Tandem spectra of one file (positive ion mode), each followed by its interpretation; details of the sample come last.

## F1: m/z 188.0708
* 146.0603 / 100 C9H8NO+ (C2H2O lost)
* 162.0552 / 15 C9H8NO2+ (C2H2 lost)
* 128.1072 / 15
* 145.1337 / 13
* 129.0548 / 13
* 188.0709 / 12 C11H10NO2+ precursor
* 60.0449 / 12
* 114.0915 / 10
* 118.0653 / 10 C8H8N+ (C3H2O2 lost)
* 86.0966 / 9
* 142.0865 / 9
* 142.0324 / 8
* 130.0653 / 7 C9H8N+ (C2H2O2 lost)
* 111.0442 / 6 C6H7O2+ (C5H3N lost)
* 144.0809 / 6 C10H10N+ (CO2 lost)
* 111.0805 / 6
* 83.0494 / 5 C5H7O+
* 72.0812 / 5
* 131.1182 / 5
* 101.0598 / 4
* 84.0810 / 4
* 109.1015 / 4
* 153.0912 / 4
* 81.0702 / 4
* 67.0546 / 3
* 125.0963 / 3
* 158.0605 / 3
* 123.0805 / 3
* 55.0548 / 3
* 130.0500 / 3
* 100.0757 / 3
* 113.0234 / 3
* 128.0496 / 3
* 147.0636 / 3
* 70.0656 / 3
* 69.0703 / 3
ID: The ion is C11H10NO2+. Confidence 0.99. tR 0.7 min.

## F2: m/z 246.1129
* 121.0650 / 100 C8H9O+
* 126.0552 / 55 C6H8NO2+
* 246.1128 / 14 C14H16NO3+ precursor
* 108.0446 / 13 C6H6NO+
* 122.0683 / 8
* 70.0655 / 5 C4H8N+
* 93.0701 / 5 C7H9+
* 127.0584 / 4
* 201.1024 / 3
* 160.0761 / 3
* 230.1036 / 3
* 112.0871 / 2
* 86.0966 / 2
* 158.0605 / 2
* 84.0810 / 1
* 103.0543 / 1
* 228.0695 / 1
* 91.0543 / 1
* 72.0812 / 1
ID: Ion formula probably C14H16NO3+. Confidence 0.83. tR 0.9 min.

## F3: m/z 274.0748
* 126.0222 / 100 C2H8NO3S+
* 149.0601 / 90 C9H9O2+
* 121.0650 / 69 C8H9O+
* 256.1909 / 53
* 196.1701 / 16
* 120.0810 / 14 C8H10N+
* 194.1908 / 11
* 84.0810 / 9 C5H10N+
* 70.0656 / 9 C4H8N+
* 116.0709 / 8 C5H10NO2+
* 150.0632 / 7
* 238.1801 / 7
* 246.0797 / 7 C10H16NO4S+ (CO lost)
* 223.1330 / 7
* 107.0492 / 6 C7H7O+
* 81.0702 / 6 C6H9+
* 220.1704 / 5
* 257.1943 / 5
* 152.0707 / 5 C8H10NO2+
* 124.0869 / 4
* 72.0812 / 4 C4H10N+
* 185.1116 / 4
* 86.0967 / 4 C5H12N+
* 116.1071 / 4
* 157.1236 / 4
ID: Likely formula C11H15NO5S ([M+H]+, ion C11H16NO5S+). Confidence 0.95. tR 1.1 min.
Possible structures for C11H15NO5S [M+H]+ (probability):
19% O=C(CCc1cccc(O)c1)NCCS(=O)(=O)O (in silico)
81% other

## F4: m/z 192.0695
* 144.0658 / 100 C6H10NO3+ (CH4S lost)
* 104.0530 / 74 C4H10NS+ (C3H4O3 lost)
* 98.0602 / 61 C5H8NO+ (C2H6O2S lost)
* 150.0586 / 48 C5H12NO2S+ (C2H2O lost)
* 133.0320 / 36 C5H9O2S+ (C2H5NO lost)
* 56.0501 / 31 C3H6N+
* 146.0593 / 18
* 61.0112 / 18 C2H5S+
* 137.0601 / 16
* 135.0441 / 15
* 192.0657 / 14
* 128.0195 / 12
* 133.0650 / 11
* 59.0497 / 9
* 58.0657 / 8
* 102.0551 / 8 C4H8NO2+ (C3H6OS lost)
* 109.0649 / 7
* 146.0647 / 6
* 131.0860 / 5
* 81.0703 / 5
* 91.0545 / 5
* 145.0691 / 4
* 99.0634 / 4
* 145.1011 / 4
* 105.0702 / 4
* 107.9601 / 4
* 119.0855 / 3
* 107.0857 / 3
* 127.0756 / 3
* 101.1357 / 3
* 189.1273 / 3
* 138.1022 / 3
* 97.0652 / 3
* 93.0701 / 3
* 55.0547 / 2
* 52.0287 / 2
ID: Tentative: N-acetyl-dl-methionine (C7H13NO3S, [M+H]+), CSCCC(NC(C)=O)C(=O)O, or a close isomer. The spectrum does not separate it from CCCC(=O)NC(CS)C(=O)O. Belongs to Organic acids and derivatives > Carboxylic acids and derivatives. tR 1.0 min.

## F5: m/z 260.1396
* 95.0606 / 100 C5H7N2+
* 121.0650 / 73 C8H9O+
* 260.1399 / 61 C14H18N3O2+ precursor
* 112.0871 / 47 C5H10N3+
* 84.0811 / 29 C5H10N+
* 102.0552 / 25 C4H8NO2+
* 72.0812 / 19 C4H10N+
* 86.0967 / 19 C5H12N+
* 130.0866 / 18 C6H12NO2+
* 242.1294 / 12 C14H16N3O+ (H2O lost)
* 132.1021 / 11 C6H14NO2+
* 70.0656 / 11 C4H8N+
* 74.0240 / 11 C2H4NO2+
* 196.1695 / 10
* 116.0708 / 10 C5H10NO2+
* 216.1234 / 9
* 127.0390 / 9
* 109.0286 / 9 C6H5O2+
* 71.0496 / 8 C4H7O+
* 209.1176 / 8
* 224.0926 / 7
* 84.0446 / 7 C4H6NO+
* 120.0810 / 7 C8H10N+
* 137.0602 / 7 C8H9O2+
* 219.7930 / 7
* 85.0289 / 7 C4H5O2+
* 129.1025 / 6 C6H13N2O+
* 93.0701 / 6 C7H9+
* 145.9827 / 6
* 228.2634 / 6
* 149.0964 / 6 C10H13O+
* 230.9398 / 5
* 61.9196 / 5
* 54.9604 / 4
ID: Likely formula C14H17N3O2 ([M+H]+, ion C14H18N3O2+). Confidence 0.94. tR 0.8 min.
Possible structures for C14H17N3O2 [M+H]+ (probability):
18% O=C(CCc1ccccc1O)NCCc1cnc[nH]1
82% other

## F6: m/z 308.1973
* 308.1973 / 100 C16H26N3O3+ precursor
* 137.1076 / 17 C8H13N2+
* 264.2076 / 13 C15H26N3O+ (CO2 lost)
* 266.1867 / 6 C14H24N3O2+ (C2H2O lost)
* 261.1602 / 6 C15H21N2O2+ (CH5NO lost)
* 221.1652 / 5 C13H21N2O+ (C3H5NO2 lost)
* 84.0810 / 5 C5H10N+
* 236.1287 / 5 C13H18NO3+ (C3H8N2 lost)
* 188.0710 / 4
* 72.0812 / 2 C4H10N+
* 220.1812 / 2 C13H22N3+ (C3H4O3 lost)
* 86.0966 / 2 C5H12N+
* 262.1636 / 2
* 290.1866 / 2 C16H24N3O2+ (H2O lost)
* 130.0865 / 2 C6H12NO2+
* 265.2112 / 2
* 146.0602 / 2 C9H8NO+
* 292.1655 / 2 C15H22N3O3+ (CH4 lost)
* 165.0548 / 2 C9H9O3+
* 70.0655 / 1 C4H8N+
* 262.1919 / 1 C15H24N3O+ (CH2O2 lost)
* 132.0810 / 1 C9H10N+
* 126.0914 / 1 C7H12NO+
* 206.1177 / 1 C12H16NO2+
* 144.1023 / 1 C7H14NO2+
* 129.1026 / 1 C6H13N2O+
* 253.1552 / 1 C13H21N2O3+ (C3H5N lost)
* 58.0657 / 1 C3H8N+
* 178.0713 / 1
* 222.1966 / 1 C13H24N3+ (C3H2O3 lost)
* 267.1898 / 1
* 128.1072 / 1 C7H14NO+
* 263.1958 / 1
* 235.1447 / 1 C13H19N2O2+ (C3H7NO lost)
* 219.9685 / 1
* 178.0869 / 1 C10H12NO2+
ID: The ion is C16H26N3O3+. Confidence 0.99. tR 0.8 min.

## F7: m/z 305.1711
* 100.0759 / 100 C5H10NO+
* 146.0814 / 72 C6H12NO3+
* 259.1657 / 28 C12H23N2O4+ (CH2O2 lost)
* 305.1708 / 19 C13H25N2O6+ precursor
* 132.1022 / 11 C6H14NO2+
* 116.0708 / 10 C5H10NO2+
* 86.0967 / 9 C5H12N+
* 287.1605 / 7 C13H23N2O5+ (H2O lost)
* 85.0286 / 7 C4H5O2+
* 84.0810 / 6 C5H10N+
* 82.0654 / 5 C5H8N+
* 128.0709 / 5 C6H10NO2+
* 147.0847 / 5
* 260.1692 / 5
* 101.0792 / 5
* 158.1178 / 4 C8H16NO2+
* 215.1394 / 4 C10H19N2O3+ (C3H6O3 lost)
* 130.0865 / 4
* 125.0598 / 3
* 241.1552 / 3
* 156.0659 / 3
* 143.0706 / 3
* 70.0656 / 2
* 72.0811 / 2
* 213.1601 / 2
* 243.1710 / 2
* 60.0813 / 2
* 69.0704 / 2
* 58.0657 / 2
* 84.0447 / 1
* 97.0651 / 1
* 112.0760 / 1
* 111.1171 / 1
* 227.0915 / 1
* 169.1338 / 1
* 275.1511 / 1
ID: Likely formula C13H24N2O6 ([M+H]+, ion C13H25N2O6+). Class: Carboxylic acids and derivatives. Confidence 1.00. tR 1.0 min.

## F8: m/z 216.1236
* 121.0650 / 100 C8H9O+ (C2H9NO3 lost)
* 142.0502 / 96 C6H8NO3+ (C4H10O lost)
* 114.0552 / 57 C5H8NO2+
* 198.1128 / 56 C10H16NO3+ (H2O lost)
* 155.0705 / 43 C8H11O3+ (C2H7NO lost)
* 84.0446 / 36 C4H6NO+
* 130.0501 / 34 C5H8NO3+ (C5H10O lost)
* 173.0811 / 31 C8H13O4+ (C2H5N lost)
* 216.1236 / 30 C10H18NO4+ precursor
* 111.0443 / 30 C6H7O2+
* 96.0444 / 24 C5H6NO+
* 153.0914 / 20 C9H13O2+ (CH5NO2 lost)
* 135.0807 / 17 C9H11O+ (CH7NO3 lost)
* 181.0861 / 16 C10H13O3+ (H2O + NH3 lost)
* 86.0966 / 16 C5H12N+
* 83.0493 / 9 C5H7O+
* 129.0546 / 9 C6H9O3+ (C4H9NO lost)
* 198.0760 / 9
* 199.0970 / 8 C10H15O4+ (NH3 lost)
* 69.0702 / 8 C5H9+
* 95.0856 / 8 C7H11+
* 156.0656 / 7 C7H10NO3+ (C3H8O lost)
* 79.0546 / 7 C6H7+
* 99.0442 / 7 C5H7O2+
* 100.0760 / 7 C5H10NO+
* 72.0812 / 6 C4H10N+
* 89.0597 / 6 C4H9O2+
* 101.0600 / 6 C5H9O2+
* 93.0700 / 6 C7H9+
* 122.0686 / 6
* 200.1281 / 5
* 67.0547 / 5 C5H7+
* 153.8738 / 5
* 97.0649 / 5 C6H9O+
* 144.0811 / 5 C10H10N+ (H8O4 lost)
* 95.0493 / 5 C6H7O+
ID: Likely formula C10H17NO4 ([M+H]+, ion C10H18NO4+). Confidence 0.92. tR 0.9 min.
Possible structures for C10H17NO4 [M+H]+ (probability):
42% CC(C)(O)CCN1C(=O)CCC1C(=O)O
58% other

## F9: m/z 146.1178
* 86.0967 / 100 C5H12N+ (C2H4O2 lost)
* 84.0810 / 13 C5H10N+ (C2H6O2 lost)
* 84.0446 / 10 C4H6NO+ (C3H10O lost)
* 100.1122 / 10 C6H14N+ (CH2O2 lost)
* 146.1178 / 8 C7H16NO2+ precursor
* 72.0812 / 8 C4H10N+ (C3H6O2 lost)
* 130.0865 / 7 C6H12NO2+ (CH4 lost)
* 123.9645 / 5
* 130.0501 / 4
* 87.1000 / 4
* 118.0652 / 4
* 100.0758 / 3
* 102.0552 / 2
* 118.9677 / 2
* 88.9528 / 2
* 128.0196 / 2
* 128.0499 / 1
* 112.1122 / 1
* 86.9560 / 1
* 97.0078 / 1
* 130.0080 / 1
* 60.0813 / 1
* 118.0351 / 1
ID: The ion is C7H16NO2+. Class: Carboxylic acids and derivatives. Confidence 1.00. tR 0.9 min.

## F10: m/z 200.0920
* 154.0865 / 100 C8H12NO2+ (CH2O2 lost)
* 182.0815 / 67 C9H12NO3+ (H2O lost)
* 128.9510 / 50
* 131.9746 / 47
* 137.0599 / 42 C8H9O2+ (CH5NO2 lost)
* 200.0920 / 38 C9H14NO4+ precursor
* 126.0917 / 34 C7H12NO+ (C2H2O3 lost)
* 139.0758 / 33 C8H11O2+ (CH3NO2 lost)
* 136.0760 / 32 C8H10NO+ (CH2O2 + H2O lost)
* 164.0710 / 28 C9H10NO2+ (2 H2O lost)
* 137.0964 / 28
* 159.9696 / 28
* 165.0549 / 27 C9H9O3+ (H2O + NH3 lost)
* 112.0757 / 26 C6H10NO+ (C3H4O3 lost)
* 156.1022 / 22 C8H14NO2+ (CO2 lost)
* 95.0857 / 21 C7H11+
* 135.9457 / 20
* 183.1019 / 20
* 165.0915 / 19
* 99.0442 / 18 C5H7O2+
* 153.0914 / 17
* 140.0708 / 16 C7H10NO2+ (C2H4O2 lost)
* 115.9794 / 16
* 70.0656 / 16 C4H8N+
* 177.9563 / 15
* 119.0857 / 15
* 155.0897 / 15
* 93.0701 / 14 C7H9+
* 100.0759 / 14 C5H10NO+
* 74.0968 / 14
* 158.9615 / 13
* 109.0650 / 13 C7H9O+ (C2H5NO3 lost)
* 155.0705 / 13 C8H11O3+ (CH3NO lost)
* 156.0656 / 12 C7H10NO3+ (C2H4O lost)
* 181.0864 / 12
* 146.9616 / 12
ID: The ion is C9H14NO4+. Confidence 0.98. tR 0.9 min.

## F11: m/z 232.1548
* 86.0967 / 100 C5H12N+
* 72.0812 / 51 C4H10N+
* 85.0287 / 40 C4H5O2+
* 232.1549 / 11 C11H22NO4+ precursor
* 173.0812 / 11 C8H13O4+ (C3H9N lost)
* 217.1077 / 11
* 87.1000 / 9
* 74.0604 / 8 C3H8NO+
* 155.0705 / 8 C8H11O3+ (C3H11NO lost)
* 70.0656 / 7 C4H8N+
* 187.1442 / 6
* 132.1022 / 5 C6H14NO2+
* 55.0548 / 5 C4H7+
* 73.0845 / 5
* 60.0450 / 4
* 214.0173 / 4
* 188.0917 / 4
* 60.0813 / 3
* 84.0448 / 3
* 114.0550 / 3
* 56.0500 / 3
* 69.0703 / 3
* 105.0702 / 3
* 151.0759 / 3
* 111.0443 / 3
* 179.0705 / 3
* 156.8292 / 2
* 84.9601 / 2
* 100.0757 / 2
* 176.0712 / 2
* 185.1647 / 2
* 156.0656 / 2
* 199.0961 / 2
* 86.0601 / 2
* 99.0442 / 2
* 59.9643 / 2
ID: The ion is C11H22NO4+. Confidence 1.00. tR 0.7 min.

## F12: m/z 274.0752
* 126.0222 / 100 C2H8NO3S+
* 107.0494 / 55 C7H7O+
* 149.0600 / 15 C9H9O2+
* 84.0810 / 11 C5H10N+
* 121.0651 / 10 C8H9O+
* 129.1024 / 10
* 128.1071 / 8 C7H14NO+
* 130.1229 / 8
* 86.0966 / 7 C5H12N+
* 108.0525 / 5
* 72.0812 / 5 C4H10N+
* 70.0655 / 5 C4H8N+
* 257.1395 / 5
* 114.0916 / 5 C6H12NO+
* 143.0818 / 4
* 157.0975 / 4
* 116.0709 / 4
* 146.0600 / 3
* 127.0980 / 3
* 127.0255 / 3
* 124.0874 / 3
* 161.0923 / 3
* 79.0712 / 3
* 150.0633 / 3
* 130.0654 / 3
* 215.1185 / 3
* 110.0603 / 3
* 118.0864 / 3
* 110.0714 / 3
* 119.1119 / 3
* 256.0815 / 3
* 88.0759 / 3
* 263.1941 / 3
* 128.0182 / 3
* 96.0817 / 2
* 250.2237 / 2
ID: Likely formula C11H15NO5S ([M+H]+, ion C11H16NO5S+). Class: Phenols. Confidence 0.96. tR 0.8 min.
Possible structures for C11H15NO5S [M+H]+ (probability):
22% 2-[3-(4-hydroxyphenyl)propanoylamino]ethanesulfonic acid, O=C(CCc1ccc(O)cc1)NCCS(=O)(=O)O (in silico)
78% other

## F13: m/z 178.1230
* 178.1228 / 100 C11H16NO+ precursor
* 105.0337 / 78 C7H5O+ (C4H11N lost)
* 119.0494 / 58 C8H7O+ (C3H9N lost)
* 58.0657 / 28 C3H8N+
* 130.0501 / 24
* 104.0530 / 23
* 131.9745 / 22
* 73.0288 / 16
* 56.0501 / 15 C3H6N+
* 84.0447 / 12 C4H6NO+ (C7H10 lost)
* 59.0497 / 11 C3H7O+
* 134.0602 / 10 C8H8NO+ (C3H8 lost)
* 109.0764 / 9
* 136.0759 / 8 C8H10NO+ (C3H6 lost)
* 133.0323 / 8
* 91.0544 / 8 C7H7+ (C4H9NO lost)
* 88.0219 / 7
* 113.9640 / 7
* 172.9527 / 7
* 85.0650 / 7 C5H9O+ (C6H7N lost)
* 84.0809 / 7 C5H10N+ (C6H6O lost)
* 160.0397 / 7
* 91.8904 / 6
* 89.0601 / 6
* 161.0724 / 5
* 57.0340 / 5 C3H5O+
ID: Likely formula C11H15NO ([M+H]+, ion C11H16NO+). Confidence 0.92. tR 0.9 min.
Possible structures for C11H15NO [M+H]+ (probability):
14% Rebemide, CCN(CC)C(=O)c1ccccc1
13% 3-(dimethylamino)-1-phenylpropan-1-one, CN(C)CCC(=O)c1ccccc1
73% other

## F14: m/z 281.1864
* 281.1862 / 100 C15H25N2O3+ precursor
* 86.0967 / 89 C5H12N+
* 162.0553 / 34
* 137.0598 / 33 C8H9O2+
* 120.0810 / 23 C8H10N+
* 264.1598 / 21 C15H22NO3+ (NH3 lost)
* 236.0560 / 14
* 235.1081 / 14
* 147.0917 / 12 C9H11N2+
* 264.0506 / 11
* 163.0588 / 11
* 166.0868 / 10 C9H12NO2+
* 69.0703 / 9 C5H9+
* 116.0709 / 8 C5H10NO2+
* 103.1233 / 7 C5H15N2+
* 203.0655 / 7
* 70.0291 / 6 C3H4NO+
* 87.1000 / 6
* 177.1923 / 6
* 110.0716 / 6
* 101.0598 / 6 C5H9O2+
* 223.9800 / 6
* 111.1036 / 6
* 189.9418 / 5
* 214.1359 / 5
* 70.0606 / 5
* 51.9698 / 4
ID: Likely formula C15H24N2O3 ([M+H]+, ion C15H25N2O3+). Class: Phenols. Confidence 0.94. tR 1.2 min.
Possible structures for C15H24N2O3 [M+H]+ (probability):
19% COc1cc(CCC(=O)NCCCCCN)ccc1O (in silico)
81% other

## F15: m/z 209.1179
* 149.0600 / 100 C9H9O2+ (C3H8O lost)
* 105.0337 / 53 C7H5O+
* 131.0858 / 40 C10H11+ (C2H6O3 lost)
* 192.1022 / 25
* 145.1013 / 16 C11H13+ (CH2O2 + H2O lost)
* 149.0964 / 16 C10H13O+ (C2H4O2 lost)
* 87.0443 / 11 C4H7O2+
* 162.0553 / 10
* 105.0700 / 10 C8H9+
* 121.1012 / 9
* 167.0706 / 9 C9H11O3+ (C3H6 lost)
* 209.1175 / 8 C12H17O3+ precursor
* 164.1074 / 8
* 121.0650 / 8 C8H9O+ (C4H8O2 lost)
* 93.0701 / 8 C7H9+
* 67.0547 / 7 C5H7+
* 107.0858 / 7 C8H11+
* 91.0544 / 7 C7H7+
* 191.1068 / 6 C12H15O2+ (H2O lost)
* 79.0544 / 6 C6H7+
* 168.0658 / 6
* 153.0549 / 6 C8H9O3+ (C4H8 lost)
* 71.0496 / 5 C4H7O+
* 146.0603 / 5
* 150.0553 / 5
* 163.1118 / 5 C11H15O+ (CH2O2 lost)
* 60.0812 / 4
* 59.0497 / 4 C3H7O+
* 107.0492 / 4
* 191.1178 / 4
* 151.0392 / 4
* 132.0892 / 4
* 117.0701 / 3
* 69.0702 / 3
* 199.1143 / 3
* 123.0804 / 3
ID: The ion is C12H17O3+. Confidence 0.99. tR 0.9 min.

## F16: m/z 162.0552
* 134.0602 / 100 C8H8NO+ (CO lost)
* 105.0337 / 75 C7H5O+ (C2H3NO lost)
* 162.0552 / 72 C9H8NO2+ precursor
* 144.0810 / 24
* 84.9599 / 15
* 135.0634 / 9
* 116.0709 / 8
* 144.0446 / 5 C9H6NO+ (H2O lost)
* 72.0811 / 4
* 145.0844 / 4
* 116.0497 / 3
* 111.0443 / 3
* 73.0844 / 3
* 102.9706 / 2
* 57.0704 / 2
* 115.0948 / 2
* 135.0446 / 2
* 113.9638 / 2
* 87.0443 / 2
* 116.9722 / 2
* 73.0287 / 2
* 117.0698 / 2
* 95.0492 / 2
* 106.0369 / 2
* 143.9972 / 1
* 55.0547 / 1
* 155.8275 / 1
* 55.9350 / 1
* 116.0019 / 1
* 55.9306 / 1
* 80.0699 / 1
* 59.9945 / 1
* 68.0743 / 1
* 68.0221 / 1
* 70.0653 / 1
ID: The ion is C9H8NO2+. Confidence 1.00. tR 1.0 min.

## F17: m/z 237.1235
* 192.0657 / 100 C10H10NO3+ (C2H7N lost)
* 120.0810 / 83 C8H10N+
* 166.0865 / 83 C9H12NO2+ (C3H5NO lost)
* 105.0337 / 62 C7H5O+
* 149.0600 / 59 C9H9O2+ (C3H8N2O lost)
* 142.0502 / 58 C6H8NO3+ (C6H9N lost)
* 163.0756 / 41 C10H11O2+ (C2H6N2O lost)
* 220.1338 / 28
* 114.0553 / 25 C5H8NO2+
* 192.1021 / 25 C11H14NO2+ (CH3NO lost)
* 59.0497 / 22 C3H7O+
* 221.1289 / 21
* 84.0447 / 17 C4H6NO+
* 132.0809 / 17 C9H10N+
* 164.0709 / 15 C9H10NO2+ (C3H7NO lost)
* 72.0811 / 15 C4H10N+
* 160.0396 / 14 C9H6NO2+ (C3H11NO lost)
* 90.9768 / 14
* 237.1241 / 13 C12H17N2O3+ precursor
* 87.0442 / 11 C4H7O2+
* 84.0810 / 10 C5H10N+
* 202.0172 / 9
* 167.0900 / 8
* 89.0598 / 8
* 213.9230 / 8
* 178.0865 / 7 C10H12NO2+ (C2H5NO lost)
* 148.9904 / 7
* 134.0602 / 7 C8H8NO+
* 120.9955 / 7
* 137.1077 / 7 C8H13N2+
* 178.0505 / 6 C9H8NO3+ (C3H9N lost)
* 58.0657 / 6 C3H8N+
* 176.0710 / 6 C10H10NO2+ (C2H7NO lost)
* 221.0929 / 6 C11H13N2O3+ (CH4 lost)
* 133.0862 / 6
* 121.0840 / 6
ID: Likely formula C12H16N2O3 ([M+H]+, ion C12H17N2O3+). Class: Carboxylic acids and derivatives. Confidence 0.73. tR 1.0 min.
Possible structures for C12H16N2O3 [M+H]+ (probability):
10% Ala-phe, CC(N)C(=O)NC(Cc1ccccc1)C(=O)O
90% other

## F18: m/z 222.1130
* 222.1129 / 100 C12H16NO3+ precursor
* 136.0760 / 72 C8H10NO+ (C4H6O2 lost)
* 119.0494 / 59 C8H7O+
* 58.0657 / 55 C3H8N+
* 178.1230 / 52 C11H16NO+ (CO2 lost)
* 165.0550 / 43 C9H9O3+ (C3H7N lost)
* 93.0701 / 23 C7H9+
* 182.0815 / 17 C9H12NO3+ (C3H4 lost)
* 178.0866 / 17 C10H12NO2+ (C2H4O lost)
* 91.0544 / 16 C7H7+
* 121.0649 / 15 C8H9O+
* 135.0443 / 15 C8H7O2+ (C4H9NO lost)
* 101.0599 / 11 C5H9O2+
* 163.0392 / 10 C9H7O3+ (C3H9N lost)
* 179.1262 / 8
* 155.9751 / 8
* 200.9724 / 7
* 79.0545 / 6 C6H7+
* 163.0755 / 6 C10H11O2+ (C2H5NO lost)
* 60.0813 / 6 C3H10N+
* 59.0735 / 6
* 149.0235 / 5 C8H5O3+ (C4H11N lost)
* 156.9828 / 5
* 137.9647 / 5
* 141.9588 / 5
* 87.0441 / 5 C4H7O2+
* 134.0605 / 5 C8H8NO+ (C4H8O2 lost)
* 162.0552 / 5 C9H8NO2+ (C3H8O lost)
* 104.0529 / 4
* 105.0336 / 4 C7H5O+
* 159.9459 / 3
* 113.9637 / 3
* 120.0525 / 3
* 178.0499 / 3
* 118.0411 / 3
* 147.0655 / 3
ID: The ion is C12H16NO3+. Confidence 1.00. tR 1.1 min.
Possible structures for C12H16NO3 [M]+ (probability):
13% C[N+](C)(C)CC(=O)c1ccc(C(=O)O)cc1 (in silico)
87% other

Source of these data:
Source: Mus musculus
Acquired on: Q Exactive
Run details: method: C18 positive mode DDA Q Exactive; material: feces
Title: Maternal Infant Mouse Antibiotics
